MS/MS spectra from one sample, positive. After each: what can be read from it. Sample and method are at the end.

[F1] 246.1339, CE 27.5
**Vs > 50 %** 140.0707 [C7H10NO2+]
**S 15–50 %** 246.1335 [C11H20NO5+ (precursor)], 172.0969 [C8H14NO3+], 84.0814 [C5H10N+], 112.0761 [C6H10NO+], 228.1230 [C11H18NO4+], 214.1074 [C10H16NO4+], 94.0657 [C6H8N+], 211.0964 [C11H15O4+], 158.0813 [C7H12NO3+], 86.0971 [C5H12N+], 122.0967 [C8H12N+], 95.0497 [C6H7O+]
**M 4–15 %** 210.1128 [C11H16NO3+], 141.0545 [C7H9O3+], 110.0605 [C6H8NO+], 196.0968 [C10H14NO3+], 69.0707 [C5H9+], 132.1021 [C6H14NO2+], 67.0550 [C5H7+], 70.0660 [C4H8N+], 150.0916 [C9H12NO+]
Assignment: C11H20NO5+; most likely C11H19NO5 as [M+H]+. No structure assigned.

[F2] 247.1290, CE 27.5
**Vs > 50 %** 86.0971 [C5H12N+], 88.0399 [C3H6NO2+], 132.1020 [C6H14NO2+]
**S 15–50 %** 201.1234 [C9H17N2O3+], 141.1022 [C7H13N2O+], 212.0917 [C10H14NO4+], 166.0864 [C9H12NO2+], 247.1291 [C10H19N2O5+ (precursor)], 187.1077 [C8H15N2O3+]
**M 4–15 %** 110.0239 [C5H4NO2+], 113.1077 [C6H13N2+], 70.0295 [C3H4NO+], 229.1184 [C10H17N2O4+], 69.0707 [C5H9+], 183.1128 [C9H15N2O2+], 156.1020 [C8H14NO2+], 98.0243 [C4H4NO2+]
**W ≤ 4 %** 184.0972 [C9H14NO3+], 84.0815 [C5H10N+], 116.0710 [C5H10NO2+], 124.0397 [C6H6NO2+]
Assignment: Level 2: aspartylleucine | C10H18N2O5 | [M+H]+ | CC(C)CC(NC(=O)C(N)CC(=O)O)C(=O)O A positional isomer or stereoisomer could give the same spectrum. Class: Organic acids and derivatives > Carboxylic acids and derivatives.

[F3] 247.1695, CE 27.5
**Vs > 50 %** 133.1013 [C10H13+], 147.1169 [C11H15+], 107.0860 [C8H11+], 247.1692 [C16H23O2+ (precursor)], 105.0704 [C8H9+]
**S 15–50 %** 119.0859 [C9H11+], 93.0705 [C7H9+], 95.0861 [C7H11+], 148.1248 [C11H16+•], 173.1327 [C13H17+], 135.1170 [C10H15+], 91.0548 [C7H7+], 145.1014 [C11H13+], 201.1638 [C15H21+], 81.0706 [C6H9+], 159.1169 [C12H15+], 121.1015 [C9H13+], 79.0550 [C6H7+], 131.0857 [C10H11+]
**M 4–15 %** 67.0551 [C5H7+], 109.1016 [C8H13+], 55.0551 [C4H7+]
Assignment: The ion is C16H23O2+.

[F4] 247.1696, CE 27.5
**Vs > 50 %** 247.1693 [C16H23O2+ (precursor)], 145.1014 [C11H13+]
**S 15–50 %** 229.1589 [C16H21O+], 119.0859 [C9H11+], 105.0704 [C8H9+], 107.0861 [C8H11+], 95.0861 [C7H11+], 159.1171 [C12H15+], 93.0705 [C7H9+], 121.1015 [C9H13+], 133.1014 [C10H13+], 81.0706 [C6H9+], 131.0858 [C10H11+], 135.0805 [C9H11O+], 173.0963 [C12H13O+], 91.0549 [C7H7+], 149.0963 [C10H13O+], 147.0806 [C10H11O+], 95.0497 [C6H7O+], 201.1638 [C15H21+], 147.1171 [C11H15+], 109.0653 [C7H9O+]
Assignment: The ion is C16H23O2+.

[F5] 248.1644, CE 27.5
**Vs > 50 %** 248.1647 [C15H22NO2+ (precursor)], 134.0966 [C9H12N+]
**M 4–15 %** 119.0732, 118.0655 [C8H8N+], 69.0707 [C5H9+]
**W ≤ 4 %** 73.0655 [C4H9O+], 121.0651
Assignment: The ion is C15H22NO2+.

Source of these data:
Species named by the depositors: Sedum alfredii
Instrument: Q Exactive
Study: Reference metabolome of Sedum alfredii, several tissues, redundant spectra removed
